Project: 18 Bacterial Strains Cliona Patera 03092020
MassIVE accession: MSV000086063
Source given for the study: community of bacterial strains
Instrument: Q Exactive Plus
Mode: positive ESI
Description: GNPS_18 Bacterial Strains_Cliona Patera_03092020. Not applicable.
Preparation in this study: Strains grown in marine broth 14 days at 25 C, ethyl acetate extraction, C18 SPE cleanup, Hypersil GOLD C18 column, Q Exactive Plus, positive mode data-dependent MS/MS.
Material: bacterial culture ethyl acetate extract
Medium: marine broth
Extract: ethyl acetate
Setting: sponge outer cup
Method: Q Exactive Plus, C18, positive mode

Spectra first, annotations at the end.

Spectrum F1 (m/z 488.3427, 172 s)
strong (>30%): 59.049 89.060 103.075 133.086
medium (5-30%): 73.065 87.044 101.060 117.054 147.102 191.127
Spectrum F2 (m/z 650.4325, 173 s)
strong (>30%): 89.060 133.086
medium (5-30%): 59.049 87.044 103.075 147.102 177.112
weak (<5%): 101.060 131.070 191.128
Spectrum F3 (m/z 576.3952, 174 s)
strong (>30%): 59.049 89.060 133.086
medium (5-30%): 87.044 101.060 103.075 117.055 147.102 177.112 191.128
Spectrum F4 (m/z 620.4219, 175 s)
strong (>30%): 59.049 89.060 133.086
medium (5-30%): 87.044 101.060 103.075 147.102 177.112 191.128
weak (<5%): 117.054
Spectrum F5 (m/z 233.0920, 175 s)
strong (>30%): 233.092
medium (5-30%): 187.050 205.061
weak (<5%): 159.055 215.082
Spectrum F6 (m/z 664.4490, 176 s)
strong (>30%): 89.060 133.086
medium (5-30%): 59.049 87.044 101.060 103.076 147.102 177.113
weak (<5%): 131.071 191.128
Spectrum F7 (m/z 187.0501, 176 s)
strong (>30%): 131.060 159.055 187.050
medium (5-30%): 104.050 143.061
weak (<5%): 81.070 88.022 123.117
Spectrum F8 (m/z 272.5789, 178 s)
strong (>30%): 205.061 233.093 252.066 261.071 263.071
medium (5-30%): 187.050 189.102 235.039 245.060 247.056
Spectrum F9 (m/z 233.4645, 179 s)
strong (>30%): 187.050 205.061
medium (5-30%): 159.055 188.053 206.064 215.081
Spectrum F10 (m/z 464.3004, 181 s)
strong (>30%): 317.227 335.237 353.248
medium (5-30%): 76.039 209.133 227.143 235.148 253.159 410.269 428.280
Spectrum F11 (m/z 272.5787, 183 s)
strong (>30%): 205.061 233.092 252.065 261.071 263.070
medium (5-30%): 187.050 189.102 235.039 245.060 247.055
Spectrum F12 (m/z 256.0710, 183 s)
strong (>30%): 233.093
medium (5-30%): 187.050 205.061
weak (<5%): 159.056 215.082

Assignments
F1 (488.3427): Ion C22H50NO10+, likely [M+NH4]+ of C22H46O10; structure open. Likely class: Organooxygen compounds.
Structure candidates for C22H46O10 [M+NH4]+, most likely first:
  CCCOCCOCCOCCOCCOCCOCCOCCOCCOCCOC (28%)
  COCCOCCOCCOCCOCCOCCOCCOCCOCCOC(C)C (11%)
  something else (61%)
Assigned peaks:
  59.049 = C3H7O+
  73.065 = C4H9O+
  87.044 = C4H7O2+
  89.060 = C4H9O2+
  101.060 = C5H9O2+
  103.075 = C5H11O2+
  117.054 = C5H9O3+
  133.086 = C6H13O3+
  147.102 = C7H15O3+
  191.127 = C9H19O4+
F2 (650.4325): Ion C29H64NO14+, likely [M+NH4]+ of C29H60O14; structure open. Likely class: Organooxygen compounds.
Assigned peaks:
  59.049 = C3H7O+
  87.044 = C4H7O2+
  89.060 = C4H9O2+
  103.075 = C5H11O2+
  133.086 = C6H13O3+
  147.102 = C7H15O3+
  177.112 = C8H17O4+
F3 (576.3952): Ion C26H58NO12+, likely [M+NH4]+ of C26H54O12; structure open. Likely class: Organooxygen compounds.
Structure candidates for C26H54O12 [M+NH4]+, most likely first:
  COCCOCCOCCOCCOCCOCCOCCOCCOCCOCCOCCOC(C)C (21%)
  CCCOCCOCCOCCOCCOCCOCCOCCOCCOCCOCCOCCOC (9%)
  CCCOCCOCCOCCOCC(COCCOCCOCCOC)OCCOCCOCCOC (4%)
  something else (66%)
Assigned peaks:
  59.049 = C3H7O+
  87.044 = C4H7O2+
  89.060 = C4H9O2+
  101.060 = C5H9O2+
  103.075 = C5H11O2+
  117.055 = C5H9O3+
  133.086 = C6H13O3+
  147.102 = C7H15O3+
  177.112 = C8H17O4+
  191.128 = C9H19O4+
F4 (620.4219): Ion C28H62NO13+, likely [M+NH4]+ of C28H58O13; structure open. Likely class: Organooxygen compounds.
Assigned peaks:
  59.049 = C3H7O+
  87.044 = C4H7O2+
  89.060 = C4H9O2+
  101.060 = C5H9O2+
  103.075 = C5H11O2+
  117.054 = C5H9O3+
  133.086 = C6H13O3+
  147.102 = C7H15O3+
  177.112 = C8H17O4+
  191.128 = C9H19O4+
F5 (233.0920): nalidixic acid, CCn1cc(C(=O)O)c(=O)c2ccc(C)nc21; C12H12N2O3, [M+H]+. No standard was run. Likely class: Diazanaphthalenes.
Structure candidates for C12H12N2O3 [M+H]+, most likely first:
  nalidixic acid, CCn1cc(C(=O)O)c(=O)c2ccc(C)nc21 (93%)
  something else (7%)
Assigned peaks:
  159.055 = C9H7N2O+
  187.050 = C10H7N2O2+
  205.061 = C10H9N2O3+
  215.082 = C12H11N2O2+
  233.092 = C12H13N2O3+ (precursor)
F6 (664.4490): Ion C30H66NO14+, likely [M+NH4]+ of C30H62O14; structure open. Likely class: Organooxygen compounds.
Assigned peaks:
  59.049 = C3H7O+
  87.044 = C4H7O2+
  89.060 = C4H9O2+
  101.060 = C5H9O2+
  103.076 = C5H11O2+
  131.071 = C6H11O3+
  133.086 = C6H13O3+
  147.102 = C7H15O3+
  177.113 = C8H17O4+
  191.128 = C9H19O4+
F7 (187.0501): Ion formula C10H7N2O2+; adduct and structure open. Possibly formed in the source.
Assigned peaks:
  104.050 = C7H6N+
  131.060 = C8H7N2+
  143.061 = C9H7N2+
  159.055 = C9H7N2O+
  187.050 = C10H7N2O2+ (precursor)
F8 (272.5789): Not annotated.
F9 (233.4645): No confident match or formula.
F10 (464.3004): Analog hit: glycocholic acid | CC(CCC(=O)NCC(=O)O)C1CCC2C3C(O)CC4CC(O)CCC4(C)C3CC(O)C12C | [M+H]+ | delta -2.0157 | -H2. 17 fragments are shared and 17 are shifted. Likely C26H41NO6, observed as [M+H]+. Most simply two fewer hydrogens (one more ring or double bond), position undetermined. The scaffold is a hypothesis.
Assigned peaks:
  76.039 = C2H6NO2+
  209.133 = C16H17+
  227.143 = C16H19O+
  235.148 = C18H19+
  253.159 = C18H21O+
  317.227 = C24H29+
  335.237 = C24H31O+
  353.248 = C24H33O2+
  410.269 = C26H36NO3+
  428.280 = C26H38NO4+
F11 (272.5787): Not annotated.
F12 (256.0710): No annotation.
